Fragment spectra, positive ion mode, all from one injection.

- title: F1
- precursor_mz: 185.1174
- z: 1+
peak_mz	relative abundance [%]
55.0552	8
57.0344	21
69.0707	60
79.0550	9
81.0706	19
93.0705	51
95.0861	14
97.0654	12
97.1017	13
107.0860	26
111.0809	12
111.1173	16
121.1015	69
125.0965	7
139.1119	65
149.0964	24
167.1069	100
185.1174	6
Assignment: Ion formula C10H17O3+; adduct and structure open. (p = 0.99). Retention 12.0 min.
Peak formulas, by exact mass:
  m/z 55.0552 C4H7+
  m/z 57.0344 C3H5O+
  m/z 69.0707 C5H9+
  m/z 79.0550 C6H7+
  m/z 81.0706 C6H9+
  m/z 93.0705 C7H9+ (C3H8O3 lost)
  m/z 95.0861 C7H11+ (C3H6O3 lost)
  m/z 97.0654 C6H9O+ (C4H8O2 lost)
  m/z 97.1017 C7H13+ (C3H4O3 lost)
  m/z 107.0860 C8H11+ (C2H6O3 lost)
  m/z 111.0809 C7H11O+ (C3H6O2 lost)
  m/z 111.1173 C8H15+ (C2H2O3 lost)
  m/z 121.1015 C9H13+ (CH2O2 + H2O lost)
  m/z 125.0965 C8H13O+ (C2H4O2 lost)
  m/z 139.1119 C9H15O+ (CH2O2 lost)
  m/z 149.0964 C10H13O+ (2 H2O lost)
  m/z 167.1069 C10H15O2+ (H2O lost)
  m/z 185.1174 precursor

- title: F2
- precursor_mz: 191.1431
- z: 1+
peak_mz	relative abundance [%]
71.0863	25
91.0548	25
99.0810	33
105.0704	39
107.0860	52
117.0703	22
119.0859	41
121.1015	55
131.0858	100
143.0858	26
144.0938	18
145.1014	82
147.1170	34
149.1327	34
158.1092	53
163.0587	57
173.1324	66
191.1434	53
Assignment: Ion formula C13H19O+; adduct and structure open. (p = 1.00). Retention 12.0 min.
Peak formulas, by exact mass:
  m/z 71.0863 C5H11+
  m/z 91.0548 C7H7+
  m/z 99.0810 C6H11O+ (C7H8 lost)
  m/z 105.0704 C8H9+ (C5H10O lost)
  m/z 107.0860 C8H11+ (C5H8O lost)
  m/z 117.0703 C9H9+ (C4H10O lost)
  m/z 119.0859 C9H11+ (C4H8O lost)
  m/z 121.1015 C9H13+ (C4H6O lost)
  m/z 131.0858 C10H11+ (C3H8O lost)
  m/z 143.0858 C11H11+ (C2H8O lost)
  m/z 144.0938 C11H12+•
  m/z 145.1014 C11H13+ (C2H6O lost)
  m/z 147.1170 C11H15+ (C2H4O lost)
  m/z 149.1327 C11H17+ (C2H2O lost)
  m/z 158.1092 C12H14+•
  m/z 173.1324 C13H17+ (H2O lost)
  m/z 191.1434 precursor

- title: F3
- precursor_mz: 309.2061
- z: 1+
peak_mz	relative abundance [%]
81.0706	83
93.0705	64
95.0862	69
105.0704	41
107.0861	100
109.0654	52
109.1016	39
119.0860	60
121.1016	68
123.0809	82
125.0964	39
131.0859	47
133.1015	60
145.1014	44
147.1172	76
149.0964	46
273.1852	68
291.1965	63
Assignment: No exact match. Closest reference: FA 18:2;O3 ([M+H-H2O]+ 311.2217), shifted by -2.0157 (-H2). (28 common, 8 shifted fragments) Ion formula C18H29O4+. The scaffold is a hypothesis. Retention 12.0 min.
Peak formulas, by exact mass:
  m/z 81.0706 C6H9+
  m/z 93.0705 C7H9+
  m/z 95.0862 C7H11+
  m/z 105.0704 C8H9+
  m/z 107.0861 C8H11+
  m/z 109.0654 C7H9O+
  m/z 109.1016 C8H13+
  m/z 119.0860 C9H11+
  m/z 121.1016 C9H13+
  m/z 123.0809 C8H11O+
  m/z 125.0964 C8H13O+
  m/z 131.0859 C10H11+
  m/z 133.1015 C10H13+
  m/z 145.1014 C11H13+
  m/z 147.1172 C11H15+
  m/z 149.0964 C10H13O+
  m/z 273.1852 C18H25O2+ (2 H2O lost)
  m/z 291.1965 C18H27O3+ (H2O lost)

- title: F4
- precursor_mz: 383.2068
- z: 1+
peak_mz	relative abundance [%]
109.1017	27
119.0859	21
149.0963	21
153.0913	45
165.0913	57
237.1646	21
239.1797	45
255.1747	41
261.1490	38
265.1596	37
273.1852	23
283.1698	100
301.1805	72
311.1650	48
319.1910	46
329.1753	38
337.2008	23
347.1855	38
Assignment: Ion formula C20H31O7+; adduct and structure open. (p = 0.99). Retention 12.0 min.
Peak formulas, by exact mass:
  m/z 109.1017 C8H13+
  m/z 119.0859 C9H11+
  m/z 149.0963 C10H13O+
  m/z 153.0913 C9H13O2+
  m/z 165.0913 C10H13O2+
  m/z 237.1646 C18H21+
  m/z 239.1797 C18H23+
  m/z 255.1747 C18H23O+
  m/z 261.1490 C16H21O3+
  m/z 265.1596 C19H21O+
  m/z 273.1852 C18H25O2+
  m/z 283.1698 C19H23O2+
  m/z 301.1805 C19H25O3+ (CH6O4 lost)
  m/z 311.1650 C20H23O3+ (H8O4 lost)
  m/z 319.1910 C19H27O4+ (CH2O2 + H2O lost)
  m/z 329.1753 C20H25O4+ (3 H2O lost)
  m/z 337.2008 C19H29O5+ (CH2O2 lost)
  m/z 347.1855 C20H27O5+ (2 H2O lost)

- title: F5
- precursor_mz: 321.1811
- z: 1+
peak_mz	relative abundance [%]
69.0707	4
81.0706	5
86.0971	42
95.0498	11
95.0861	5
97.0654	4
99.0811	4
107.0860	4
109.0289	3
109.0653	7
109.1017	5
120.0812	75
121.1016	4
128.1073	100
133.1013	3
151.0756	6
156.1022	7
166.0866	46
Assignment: Likely formula C17H24N2O4 ([M+H]+, ion C17H25N2O4+). Class: Carboxylic acids and derivatives. (p = 0.96). Retention 12.0 min.
Candidates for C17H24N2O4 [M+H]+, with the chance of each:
  CC(=O)NC(CC(C)C)C(=O)NC(Cc1ccccc1)C(=O)O (0.20)
  CCC(C)C(NC(C)=O)C(=O)NC(Cc1ccccc1)C(=O)O (in silico) (0.16)
  something else (0.64)
Peak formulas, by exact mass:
  m/z 81.0706 C6H9+
  m/z 86.0971 C5H12N+
  m/z 95.0498 C6H7O+
  m/z 95.0861 C7H11+
  m/z 99.0811 C6H11O+
  m/z 107.0860 C8H11+
  m/z 109.0653 C7H9O+
  m/z 109.1017 C8H13+
  m/z 120.0812 C8H10N+
  m/z 128.1073 C7H14NO+
  m/z 151.0756 C9H11O2+
  m/z 156.1022 C8H14NO2+
  m/z 166.0866 C9H12NO2+

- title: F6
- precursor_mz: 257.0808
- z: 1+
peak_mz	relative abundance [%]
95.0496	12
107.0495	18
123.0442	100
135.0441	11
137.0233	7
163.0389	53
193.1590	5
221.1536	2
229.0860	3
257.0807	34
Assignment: Putatively Dihydrodaidzein (C15H12O4, [M+H]+): O=C1c2ccc(O)cc2OCC1c1ccc(O)cc1. Retention 12.0 min.
Peak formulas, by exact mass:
  m/z 95.0496 C6H7O+ from *c1ccc(O)cc1
  m/z 107.0495 C7H7O+
  m/z 123.0442 C7H7O2+
  m/z 135.0441 C8H7O2+
  m/z 137.0233 C7H5O3+
  m/z 163.0389 C9H7O3+ from *C1COc2cc(O)ccc2C1=O
  m/z 229.0860 C14H13O3+ (CO lost)
  m/z 257.0807 precursor

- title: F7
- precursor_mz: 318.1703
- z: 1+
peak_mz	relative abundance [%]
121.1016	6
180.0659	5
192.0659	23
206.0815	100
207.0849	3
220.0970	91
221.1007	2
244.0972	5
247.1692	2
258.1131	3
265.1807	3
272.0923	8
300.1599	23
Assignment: Ion formula C18H24NO4+; adduct and structure open. (p = 0.99). Retention 12.0 min.
Peak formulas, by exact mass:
  m/z 121.1016 C9H13+
  m/z 180.0659 C9H10NO3+
  m/z 192.0659 C10H10NO3+
  m/z 206.0815 C11H12NO3+
  m/z 220.0970 C12H14NO3+ (C6H10O lost)
  m/z 244.0972 C14H14NO3+ (C4H10O lost)
  m/z 300.1599 C18H22NO3+ (H2O lost)

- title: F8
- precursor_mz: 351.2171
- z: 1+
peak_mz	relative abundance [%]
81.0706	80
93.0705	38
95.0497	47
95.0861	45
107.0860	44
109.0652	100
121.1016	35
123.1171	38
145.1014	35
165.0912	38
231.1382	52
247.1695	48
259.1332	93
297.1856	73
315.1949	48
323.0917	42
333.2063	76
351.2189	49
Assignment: The ion is best explained as C20H31O5+. Retention 12.0 min.
Peak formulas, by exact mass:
  m/z 81.0706 C6H9+
  m/z 93.0705 C7H9+
  m/z 95.0497 C6H7O+
  m/z 95.0861 C7H11+
  m/z 107.0860 C8H11+
  m/z 109.0652 C7H9O+
  m/z 121.1016 C9H13+
  m/z 123.1171 C9H15+
  m/z 145.1014 C11H13+
  m/z 165.0912 C10H13O2+
  m/z 231.1382 C15H19O2+
  m/z 247.1695 C16H23O2+
  m/z 297.1856 C20H25O2+ (3 H2O lost)
  m/z 333.2063 C20H29O4+ (H2O lost)
  m/z 351.2189 precursor

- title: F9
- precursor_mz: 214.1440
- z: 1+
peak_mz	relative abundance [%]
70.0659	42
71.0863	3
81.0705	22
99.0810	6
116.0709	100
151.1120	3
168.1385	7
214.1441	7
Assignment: Likely formula C11H19NO3 ([M+H]+, ion C11H20NO3+). (p = 0.98). Retention 12.1 min.
Candidates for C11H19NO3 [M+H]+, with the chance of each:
  1-(4-methylpentanoyl)pyrrolidine-2-carboxylic acid, CC(C)CCC(=O)N1CCCC1C(=O)O (in silico) (0.11)
  1-hexanoylpyrrolidine-2-carboxylic acid, CCCCCC(=O)N1CCCC1C(=O)O (0.08)
  something else (0.81)
Peak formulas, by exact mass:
  m/z 70.0659 C4H8N+
  m/z 81.0705 C6H9+
  m/z 99.0810 C6H11O+
  m/z 116.0709 C5H10NO2+ (C6H10O lost)
  m/z 168.1385 C10H18NO+ (CH2O2 lost)
  m/z 214.1441 precursor

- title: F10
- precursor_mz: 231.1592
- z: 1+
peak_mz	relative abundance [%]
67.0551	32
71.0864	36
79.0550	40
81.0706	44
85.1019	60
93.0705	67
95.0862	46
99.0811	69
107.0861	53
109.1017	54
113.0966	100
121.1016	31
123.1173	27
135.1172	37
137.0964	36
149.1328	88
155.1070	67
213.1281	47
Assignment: Likely formula C12H22O4 ([M+H]+, ion C12H23O4+). (p = 0.96). Retention 12.1 min.
Peak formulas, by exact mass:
  m/z 67.0551 C5H7+
  m/z 71.0864 C5H11+
  m/z 79.0550 C6H7+
  m/z 81.0706 C6H9+
  m/z 85.1019 C6H13+
  m/z 93.0705 C7H9+
  m/z 95.0862 C7H11+
  m/z 99.0811 C6H11O+
  m/z 107.0861 C8H11+
  m/z 109.1017 C8H13+
  m/z 113.0966 C7H13O+
  m/z 121.1016 C9H13+
  m/z 123.1173 C9H15+
  m/z 135.1172 C10H15+ (C2H8O4 lost)
  m/z 137.0964 C9H13O+ (C3H10O3 lost)
  m/z 149.1328 C11H17+ (CH6O4 lost)
  m/z 155.1070 C9H15O2+ (C3H8O2 lost)

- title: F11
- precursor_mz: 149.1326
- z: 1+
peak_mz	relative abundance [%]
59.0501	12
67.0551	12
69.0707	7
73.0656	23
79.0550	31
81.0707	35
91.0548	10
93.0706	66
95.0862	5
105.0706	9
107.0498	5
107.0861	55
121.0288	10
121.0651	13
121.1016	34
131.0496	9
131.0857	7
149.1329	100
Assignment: Ion formula C11H17+; adduct and structure open. (p = 1.00). Retention 12.1 min.
Peak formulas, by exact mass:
  m/z 67.0551 C5H7+ (C6H10 lost)
  m/z 69.0707 C5H9+ (C6H8 lost)
  m/z 79.0550 C6H7+ (C5H10 lost)
  m/z 81.0707 C6H9+ (C5H8 lost)
  m/z 91.0548 C7H7+ (C4H10 lost)
  m/z 93.0706 C7H9+ (C4H8 lost)
  m/z 95.0862 C7H11+ (C4H6 lost)
  m/z 105.0706 C8H9+ (C3H8 lost)
  m/z 107.0861 C8H11+ (C3H6 lost)
  m/z 121.1016 C9H13+ (C2H4 lost)
  m/z 149.1329 precursor

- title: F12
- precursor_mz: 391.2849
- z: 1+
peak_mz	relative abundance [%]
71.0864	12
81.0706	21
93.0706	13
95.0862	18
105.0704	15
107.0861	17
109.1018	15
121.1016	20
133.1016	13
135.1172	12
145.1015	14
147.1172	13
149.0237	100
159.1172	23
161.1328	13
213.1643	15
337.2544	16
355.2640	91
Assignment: Ion formula C24H39O4+; adduct and structure open. (p = 1.00). Retention 12.1 min.
Peak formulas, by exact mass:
  m/z 71.0864 C5H11+
  m/z 81.0706 C6H9+
  m/z 93.0706 C7H9+
  m/z 95.0862 C7H11+
  m/z 105.0704 C8H9+
  m/z 107.0861 C8H11+
  m/z 109.1018 C8H13+
  m/z 121.1016 C9H13+
  m/z 133.1016 C10H13+
  m/z 135.1172 C10H15+
  m/z 145.1015 C11H13+
  m/z 147.1172 C11H15+
  m/z 149.0237 C8H5O3+
  m/z 159.1172 C12H15+
  m/z 161.1328 C12H17+
  m/z 213.1643 C16H21+
  m/z 337.2544 C24H33O+ (3 H2O lost)
  m/z 355.2640 C24H35O2+ (2 H2O lost)

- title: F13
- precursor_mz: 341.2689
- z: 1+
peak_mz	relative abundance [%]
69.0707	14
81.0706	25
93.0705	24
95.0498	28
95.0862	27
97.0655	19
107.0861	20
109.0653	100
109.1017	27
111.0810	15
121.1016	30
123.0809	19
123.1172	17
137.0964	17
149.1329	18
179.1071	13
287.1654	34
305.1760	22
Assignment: Ion formula C20H37O4+; adduct and structure open. (p = 1.00). Retention 12.1 min.
Peak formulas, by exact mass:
  m/z 69.0707 C5H9+
  m/z 81.0706 C6H9+
  m/z 93.0705 C7H9+
  m/z 95.0498 C6H7O+
  m/z 95.0862 C7H11+
  m/z 97.0655 C6H9O+
  m/z 107.0861 C8H11+
  m/z 109.0653 C7H9O+
  m/z 109.1017 C8H13+
  m/z 111.0810 C7H11O+
  m/z 121.1016 C9H13+
  m/z 123.0809 C8H11O+
  m/z 123.1172 C9H15+
  m/z 137.0964 C9H13O+
  m/z 149.1329 C11H17+
  m/z 179.1071 C11H15O2+

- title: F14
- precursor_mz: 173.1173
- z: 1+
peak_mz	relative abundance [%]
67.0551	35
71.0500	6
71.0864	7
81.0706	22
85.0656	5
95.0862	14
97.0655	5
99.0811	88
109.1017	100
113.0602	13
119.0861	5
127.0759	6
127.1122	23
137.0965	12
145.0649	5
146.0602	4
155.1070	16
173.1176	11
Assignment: Level 3: related to FA 9:2, with +H2O (+18.0106 Da). (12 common, 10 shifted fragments) Ion formula C9H17O3+. Likely change: water added: a hydrated form, or a less dehydrated ion of the same compound. Treat the relationship as a lead only. Retention 12.1 min.
Peak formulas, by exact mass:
  m/z 67.0551 C5H7+
  m/z 71.0500 C4H7O+
  m/z 81.0706 C6H9+ (C3H8O3 lost)
  m/z 85.0656 C5H9O+ (C4H8O2 lost)
  m/z 95.0862 C7H11+ (C2H6O3 lost)
  m/z 97.0655 C6H9O+ (C3H8O2 lost)
  m/z 99.0811 C6H11O+ (C3H6O2 lost)
  m/z 109.1017 C8H13+ (CH2O2 + H2O lost)
  m/z 113.0602 C6H9O2+ (C3H8O lost)
  m/z 119.0861 C9H11+ (3 H2O lost)
  m/z 127.0759 C7H11O2+ (C2H6O lost)
  m/z 127.1122 C8H15O+ (CH2O2 lost)
  m/z 137.0965 C9H13O+ (2 H2O lost)
  m/z 155.1070 C9H15O2+ (H2O lost)
  m/z 173.1176 precursor

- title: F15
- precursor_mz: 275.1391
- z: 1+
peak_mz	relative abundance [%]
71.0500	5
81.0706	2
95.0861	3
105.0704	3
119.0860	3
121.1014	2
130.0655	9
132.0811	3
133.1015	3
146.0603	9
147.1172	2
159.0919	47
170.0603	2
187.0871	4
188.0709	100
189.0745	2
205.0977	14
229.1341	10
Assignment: Likely formula C15H18N2O3 ([M+H]+, ion C15H19N2O3+). (p = 0.98). Retention 12.1 min.
Candidates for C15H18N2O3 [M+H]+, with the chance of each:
  3-(1H-indol-3-yl)-2-(2-methylpropanamido)propanoic acid, CC(C)C(=O)NC(Cc1c[nH]c2ccccc12)C(=O)O (0.07)
  C4:0 N-Acyl Tryptophan, CCCC(=O)NC(Cc1c[nH]c2ccccc12)C(=O)O (in silico) (0.05)
  something else (0.88)
Peak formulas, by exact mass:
  m/z 71.0500 C4H7O+
  m/z 130.0655 C9H8N+
  m/z 146.0603 C9H8NO+
  m/z 159.0919 C10H11N2+
  m/z 187.0871 C11H11N2O+ (C4H8O2 lost)
  m/z 188.0709 C11H10NO2+ (C4H9NO lost)
  m/z 205.0977 C11H13N2O2+ (C4H6O lost)
  m/z 229.1341 C14H17N2O+ (CH2O2 lost)

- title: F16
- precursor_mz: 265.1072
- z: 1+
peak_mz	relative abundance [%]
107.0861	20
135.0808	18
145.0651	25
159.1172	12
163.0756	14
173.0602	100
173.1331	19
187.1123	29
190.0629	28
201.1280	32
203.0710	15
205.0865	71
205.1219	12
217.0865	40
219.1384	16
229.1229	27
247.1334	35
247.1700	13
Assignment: Ion formula C14H17O5+; adduct and structure open. (p = 0.97). Retention 12.1 min.
Peak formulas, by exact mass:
  m/z 107.0861 C8H11+
  m/z 135.0808 C9H11O+
  m/z 145.0651 C10H9O+
  m/z 159.1172 C12H15+
  m/z 163.0756 C10H11O2+
  m/z 173.0602 C11H9O2+ (C3H8O3 lost)
  m/z 187.1123 C13H15O+ (CH2O4 lost)
  m/z 190.0629 C11H10O3+•
  m/z 203.0710 C12H11O3+ (C2H6O2 lost)
  m/z 205.0865 C12H13O3+ (C2H4O2 lost)
  m/z 217.0865 C13H13O3+ (CH4O2 lost)

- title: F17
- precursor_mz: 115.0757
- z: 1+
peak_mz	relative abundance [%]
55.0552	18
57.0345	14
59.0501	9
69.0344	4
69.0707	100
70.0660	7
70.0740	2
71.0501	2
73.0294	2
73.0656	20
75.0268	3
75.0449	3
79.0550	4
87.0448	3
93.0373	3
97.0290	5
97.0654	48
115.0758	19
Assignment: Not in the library, but it fragments like Mevalolactone (CC1(O)CCOC(=O)C1) offset by -15.9949 = -O. (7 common, 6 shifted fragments) Ion C6H11O2+, neutral C6H10O2. Probably one oxygen fewer (a deoxy form); the site is not known. The scaffold is a hypothesis. Retention 12.2 min.
Peak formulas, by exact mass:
  m/z 55.0552 C4H7+ (C2H4O2 lost)
  m/z 59.0501 C3H7O+ (C3H4O lost)
  m/z 69.0344 C4H5O+ (C2H6O lost)
  m/z 69.0707 C5H9+ (CH2O2 lost)
  m/z 71.0501 C4H7O+ (C2H4O lost)
  m/z 73.0656 C4H9O+ (C2H2O lost)
  m/z 79.0550 C6H7+ (2 H2O lost)
  m/z 87.0448 C4H7O2+ (C2H4 lost)
  m/z 97.0654 C6H9O+ (H2O lost)
  m/z 115.0758 precursor

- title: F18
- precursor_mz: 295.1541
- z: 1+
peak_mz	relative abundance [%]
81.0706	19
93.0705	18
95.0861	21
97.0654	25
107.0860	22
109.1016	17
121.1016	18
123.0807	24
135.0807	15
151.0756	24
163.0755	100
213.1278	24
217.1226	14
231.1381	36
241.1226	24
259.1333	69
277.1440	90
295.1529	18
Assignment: Formula C16H22O5 ([M+H]+), rings plus double bonds: 6. No structure assigned. Retention 12.2 min.
Peak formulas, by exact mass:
  m/z 81.0706 C6H9+
  m/z 93.0705 C7H9+
  m/z 95.0861 C7H11+
  m/z 97.0654 C6H9O+
  m/z 107.0860 C8H11+
  m/z 109.1016 C8H13+
  m/z 121.1016 C9H13+
  m/z 123.0807 C8H11O+
  m/z 135.0807 C9H11O+
  m/z 151.0756 C9H11O2+
  m/z 163.0755 C10H11O2+
  m/z 213.1278 C15H17O+ (CH6O4 lost)
  m/z 217.1226 C14H17O2+ (C2H6O3 lost)
  m/z 231.1381 C15H19O2+ (CH2O2 + H2O lost)
  m/z 241.1226 C16H17O2+ (3 H2O lost)
  m/z 259.1333 C16H19O3+ (2 H2O lost)
  m/z 277.1440 C16H21O4+ (H2O lost)
  m/z 295.1529 precursor

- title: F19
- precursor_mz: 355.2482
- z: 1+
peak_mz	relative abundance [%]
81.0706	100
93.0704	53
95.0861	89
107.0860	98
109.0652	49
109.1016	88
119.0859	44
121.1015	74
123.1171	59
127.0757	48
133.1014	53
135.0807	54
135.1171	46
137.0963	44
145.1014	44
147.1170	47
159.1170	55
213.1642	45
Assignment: Ion formula probably C20H35O5+. (p = 0.80). Retention 12.2 min.
Peak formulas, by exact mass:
  m/z 81.0706 C6H9+
  m/z 93.0704 C7H9+
  m/z 95.0861 C7H11+
  m/z 107.0860 C8H11+
  m/z 109.0652 C7H9O+
  m/z 109.1016 C8H13+
  m/z 119.0859 C9H11+
  m/z 121.1015 C9H13+
  m/z 123.1171 C9H15+
  m/z 127.0757 C7H11O2+
  m/z 133.1014 C10H13+
  m/z 135.0807 C9H11O+
  m/z 135.1171 C10H15+
  m/z 137.0963 C9H13O+
  m/z 145.1014 C11H13+
  m/z 147.1170 C11H15+
  m/z 159.1170 C12H15+

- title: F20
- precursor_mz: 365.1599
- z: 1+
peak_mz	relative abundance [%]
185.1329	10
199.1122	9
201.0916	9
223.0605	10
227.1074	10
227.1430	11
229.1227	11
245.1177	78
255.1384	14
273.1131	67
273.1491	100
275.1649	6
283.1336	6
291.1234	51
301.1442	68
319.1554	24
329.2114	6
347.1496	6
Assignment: Likely formula C19H24O7 ([M+H]+, ion C19H25O7+). (p = 0.87). Retention 12.2 min.
Peak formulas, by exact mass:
  m/z 185.1329 C14H17+
  m/z 199.1122 C14H15O+
  m/z 201.0916 C13H13O2+
  m/z 223.0605 C11H11O5+
  m/z 227.1074 C15H15O2+
  m/z 227.1430 C16H19O+
  m/z 229.1227 C15H17O2+
  m/z 245.1177 C15H17O3+
  m/z 255.1384 C17H19O2+
  m/z 273.1131 C16H17O4+ (C3H8O3 lost)
  m/z 273.1491 C17H21O3+ (C2H4O4 lost)
  m/z 275.1649 C17H23O3+ (C2H2O4 lost)
  m/z 283.1336 C18H19O3+ (CH6O4 lost)
  m/z 291.1234 C16H19O5+ (C3H6O2 lost)
  m/z 301.1442 C18H21O4+ (CH2O2 + H2O lost)
  m/z 319.1554 C18H23O5+ (CH2O2 lost)
  m/z 347.1496 C19H23O6+ (H2O lost)

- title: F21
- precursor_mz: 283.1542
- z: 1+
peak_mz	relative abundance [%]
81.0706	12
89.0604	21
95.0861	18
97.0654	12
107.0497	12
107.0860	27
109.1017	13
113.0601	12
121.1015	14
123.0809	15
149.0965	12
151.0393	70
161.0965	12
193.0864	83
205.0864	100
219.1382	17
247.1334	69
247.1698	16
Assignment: Ion formula C15H23O5+; adduct and structure open. (p = 0.99). Retention 12.2 min.
Peak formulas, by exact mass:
  m/z 81.0706 C6H9+
  m/z 89.0604 C4H9O2+
  m/z 95.0861 C7H11+
  m/z 97.0654 C6H9O+
  m/z 107.0497 C7H7O+
  m/z 107.0860 C8H11+
  m/z 109.1017 C8H13+
  m/z 113.0601 C6H9O2+
  m/z 121.1015 C9H13+
  m/z 123.0809 C8H11O+
  m/z 149.0965 C10H13O+
  m/z 151.0393 C8H7O3+
  m/z 161.0965 C11H13O+
  m/z 193.0864 C11H13O3+ (C4H10O2 lost)
  m/z 205.0864 C12H13O3+ (C3H10O2 lost)
  m/z 219.1382 C14H19O2+ (CH2O2 + H2O lost)
  m/z 247.1334 C15H19O3+ (2 H2O lost)

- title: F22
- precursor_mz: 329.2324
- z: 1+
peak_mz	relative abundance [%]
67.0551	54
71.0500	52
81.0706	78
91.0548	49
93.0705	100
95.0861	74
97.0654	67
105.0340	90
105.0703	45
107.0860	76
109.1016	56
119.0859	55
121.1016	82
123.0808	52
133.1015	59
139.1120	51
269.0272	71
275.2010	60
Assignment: Ion formula C18H33O5+; adduct and structure open. (p = 0.99). Retention 12.2 min.
Peak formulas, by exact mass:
  m/z 67.0551 C5H7+
  m/z 71.0500 C4H7O+
  m/z 81.0706 C6H9+
  m/z 91.0548 C7H7+
  m/z 93.0705 C7H9+
  m/z 95.0861 C7H11+
  m/z 97.0654 C6H9O+
  m/z 105.0340 C7H5O+
  m/z 105.0703 C8H9+
  m/z 107.0860 C8H11+
  m/z 109.1016 C8H13+
  m/z 119.0859 C9H11+
  m/z 121.1016 C9H13+
  m/z 123.0808 C8H11O+
  m/z 133.1015 C10H13+
  m/z 139.1120 C9H15O+
  m/z 275.2010 C18H27O2+ (3 H2O lost)

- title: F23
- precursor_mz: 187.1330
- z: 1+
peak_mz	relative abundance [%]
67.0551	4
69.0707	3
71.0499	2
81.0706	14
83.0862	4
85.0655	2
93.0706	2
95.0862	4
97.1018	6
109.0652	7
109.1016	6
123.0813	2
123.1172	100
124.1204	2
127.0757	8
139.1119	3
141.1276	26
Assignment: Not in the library, but it fragments like 3-hydroxy-8-undecenoic acid (CCC=CCCCCC(O)CC(=O)O) offset by -14.0157 = -CH2. (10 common, 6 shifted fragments) That gives C10H18O3 ([M+H]+). Suggests one CH2 fewer (demethylated form or lower homolog). The link is tentative. Retention 12.2 min.
Peak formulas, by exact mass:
  m/z 67.0551 C5H7+
  m/z 69.0707 C5H9+
  m/z 71.0499 C4H7O+
  m/z 81.0706 C6H9+
  m/z 83.0862 C6H11+
  m/z 85.0655 C5H9O+
  m/z 93.0706 C7H9+ (C3H10O3 lost)
  m/z 95.0862 C7H11+ (C3H8O3 lost)
  m/z 97.1018 C7H13+ (C3H6O3 lost)
  m/z 109.0652 C7H9O+ (C3H10O2 lost)
  m/z 109.1016 C8H13+ (C2H6O3 lost)
  m/z 123.0813 C8H11O+ (C2H8O2 lost)
  m/z 123.1172 C9H15+ (CH2O2 + H2O lost)
  m/z 127.0757 C7H11O2+ (C3H8O lost)
  m/z 141.1276 C9H17O+ (CH2O2 lost)

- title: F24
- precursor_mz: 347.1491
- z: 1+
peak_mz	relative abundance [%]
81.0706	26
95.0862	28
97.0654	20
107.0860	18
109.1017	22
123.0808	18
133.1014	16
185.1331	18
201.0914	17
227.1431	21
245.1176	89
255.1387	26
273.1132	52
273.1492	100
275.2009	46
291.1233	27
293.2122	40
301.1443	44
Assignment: Ion formula C19H23O6+; adduct and structure open. (p = 1.00). Retention 12.2 min.
Peak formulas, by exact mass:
  m/z 81.0706 C6H9+
  m/z 95.0862 C7H11+
  m/z 97.0654 C6H9O+
  m/z 107.0860 C8H11+
  m/z 109.1017 C8H13+
  m/z 123.0808 C8H11O+
  m/z 133.1014 C10H13+
  m/z 185.1331 C14H17+
  m/z 201.0914 C13H13O2+
  m/z 227.1431 C16H19O+
  m/z 245.1176 C15H17O3+
  m/z 255.1387 C17H19O2+ (C2H4O4 lost)
  m/z 273.1132 C16H17O4+ (C3H6O2 lost)
  m/z 273.1492 C17H21O3+ (C2H2O3 lost)
  m/z 291.1233 C16H19O5+ (C3H4O lost)
  m/z 301.1443 C18H21O4+ (CH2O2 lost)

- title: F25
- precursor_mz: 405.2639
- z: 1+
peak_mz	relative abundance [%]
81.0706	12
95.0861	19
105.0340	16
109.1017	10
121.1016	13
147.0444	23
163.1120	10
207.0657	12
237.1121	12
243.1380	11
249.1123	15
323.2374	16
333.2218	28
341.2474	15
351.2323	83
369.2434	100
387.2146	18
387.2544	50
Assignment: Ion formula C24H37O5+; adduct and structure open. (p = 1.00). Retention 12.2 min.
Peak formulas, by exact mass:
  m/z 81.0706 C6H9+
  m/z 95.0861 C7H11+
  m/z 105.0340 C7H5O+
  m/z 109.1017 C8H13+
  m/z 121.1016 C9H13+
  m/z 147.0444 C9H7O2+
  m/z 163.1120 C11H15O+
  m/z 207.0657 C11H11O4+
  m/z 237.1121 C13H17O4+
  m/z 243.1380 C16H19O2+
  m/z 249.1123 C14H17O4+
  m/z 323.2374 C23H31O+ (CH6O4 lost)
  m/z 333.2218 C24H29O+ (H8O4 lost)
  m/z 341.2474 C23H33O2+ (CH2O2 + H2O lost)
  m/z 351.2323 C24H31O2+ (3 H2O lost)
  m/z 369.2434 C24H33O3+ (2 H2O lost)
  m/z 387.2544 C24H35O4+ (H2O lost)

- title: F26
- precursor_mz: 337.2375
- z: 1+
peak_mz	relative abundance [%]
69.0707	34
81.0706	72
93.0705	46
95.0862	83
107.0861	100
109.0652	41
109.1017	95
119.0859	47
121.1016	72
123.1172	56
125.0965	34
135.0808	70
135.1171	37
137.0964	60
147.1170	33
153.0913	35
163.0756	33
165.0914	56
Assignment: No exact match. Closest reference: FA 18:2;O3 ([M+H-2H2O]+ 293.2111), shifted by +44.0262 (+C2H4O). 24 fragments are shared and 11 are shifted. That gives C20H33O4+. The scaffold is a hypothesis. Retention 12.2 min.
Peak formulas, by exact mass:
  m/z 69.0707 C5H9+
  m/z 81.0706 C6H9+
  m/z 93.0705 C7H9+
  m/z 95.0862 C7H11+
  m/z 107.0861 C8H11+
  m/z 109.0652 C7H9O+
  m/z 109.1017 C8H13+
  m/z 119.0859 C9H11+
  m/z 121.1016 C9H13+
  m/z 123.1172 C9H15+
  m/z 125.0965 C8H13O+
  m/z 135.0808 C9H11O+
  m/z 135.1171 C10H15+
  m/z 137.0964 C9H13O+
  m/z 147.1170 C11H15+
  m/z 153.0913 C9H13O2+
  m/z 165.0914 C10H13O2+

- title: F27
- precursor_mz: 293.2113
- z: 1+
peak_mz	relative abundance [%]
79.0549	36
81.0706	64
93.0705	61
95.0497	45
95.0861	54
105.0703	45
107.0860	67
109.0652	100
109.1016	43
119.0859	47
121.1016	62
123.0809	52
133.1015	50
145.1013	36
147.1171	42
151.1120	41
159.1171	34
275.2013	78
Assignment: Ion formula C18H29O3+; adduct and structure open. Class: Fatty Acyls. (p = 1.00). Retention 12.2 min.
Peak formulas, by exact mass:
  m/z 79.0549 C6H7+
  m/z 81.0706 C6H9+
  m/z 93.0705 C7H9+
  m/z 95.0497 C6H7O+
  m/z 95.0861 C7H11+
  m/z 105.0703 C8H9+
  m/z 107.0860 C8H11+
  m/z 109.0652 C7H9O+
  m/z 109.1016 C8H13+
  m/z 119.0859 C9H11+
  m/z 121.1016 C9H13+
  m/z 123.0809 C8H11O+
  m/z 133.1015 C10H13+
  m/z 145.1013 C11H13+
  m/z 147.1171 C11H15+
  m/z 151.1120 C10H15O+
  m/z 159.1171 C12H15+
  m/z 275.2013 C18H27O2+ (H2O lost)

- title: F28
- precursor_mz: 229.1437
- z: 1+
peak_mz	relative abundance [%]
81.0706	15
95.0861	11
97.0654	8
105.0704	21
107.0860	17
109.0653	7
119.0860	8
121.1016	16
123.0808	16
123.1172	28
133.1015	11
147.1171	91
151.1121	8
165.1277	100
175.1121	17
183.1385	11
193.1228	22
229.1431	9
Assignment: Tentative: FA 12:2;O2 (C12H20O4, [M+H]+). Class: fatty acid. Retention 12.3 min.
Peak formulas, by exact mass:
  m/z 81.0706 C6H9+
  m/z 95.0861 C7H11+
  m/z 97.0654 C6H9O+
  m/z 105.0704 C8H9+
  m/z 107.0860 C8H11+
  m/z 109.0653 C7H9O+
  m/z 119.0860 C9H11+
  m/z 121.1016 C9H13+
  m/z 123.0808 C8H11O+
  m/z 123.1172 C9H15+
  m/z 133.1015 C10H13+ (C2H8O4 lost)
  m/z 147.1171 C11H15+ (CH6O4 lost)
  m/z 165.1277 C11H17O+ (CH2O2 + H2O lost)
  m/z 175.1121 C12H15O+ (3 H2O lost)
  m/z 183.1385 C11H19O2+ (CH2O2 lost)
  m/z 193.1228 C12H17O2+ (2 H2O lost)
  m/z 229.1431 precursor

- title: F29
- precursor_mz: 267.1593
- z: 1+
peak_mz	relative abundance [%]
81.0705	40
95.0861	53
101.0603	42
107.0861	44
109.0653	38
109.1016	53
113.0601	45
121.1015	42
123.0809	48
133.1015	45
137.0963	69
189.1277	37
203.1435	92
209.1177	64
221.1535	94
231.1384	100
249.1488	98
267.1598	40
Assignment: Ion formula C15H23O4+; adduct and structure open. Class: Prenol lipids. (p = 1.00). Retention 12.3 min.
Peak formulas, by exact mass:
  m/z 81.0705 C6H9+
  m/z 95.0861 C7H11+
  m/z 101.0603 C5H9O2+
  m/z 107.0861 C8H11+
  m/z 109.0653 C7H9O+
  m/z 109.1016 C8H13+
  m/z 113.0601 C6H9O2+
  m/z 121.1015 C9H13+
  m/z 123.0809 C8H11O+
  m/z 133.1015 C10H13+
  m/z 137.0963 C9H13O+
  m/z 189.1277 C13H17O+ (C2H6O3 lost)
  m/z 203.1435 C14H19O+ (CH2O2 + H2O lost)
  m/z 209.1177 C12H17O3+ (C3H6O lost)
  m/z 221.1535 C14H21O2+ (CH2O2 lost)
  m/z 231.1384 C15H19O2+ (2 H2O lost)
  m/z 249.1488 C15H21O3+ (H2O lost)
  m/z 267.1598 precursor

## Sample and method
Sample origin: Mus musculus
Acquired on: Q-Exactive
Study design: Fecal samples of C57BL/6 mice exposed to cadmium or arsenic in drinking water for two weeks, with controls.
Run details: strain: C57BL/6; method: nanoLC Q-Exactive positive DDA; material: feces; time: 2 weeks exposure; medium: drinking water
Dataset: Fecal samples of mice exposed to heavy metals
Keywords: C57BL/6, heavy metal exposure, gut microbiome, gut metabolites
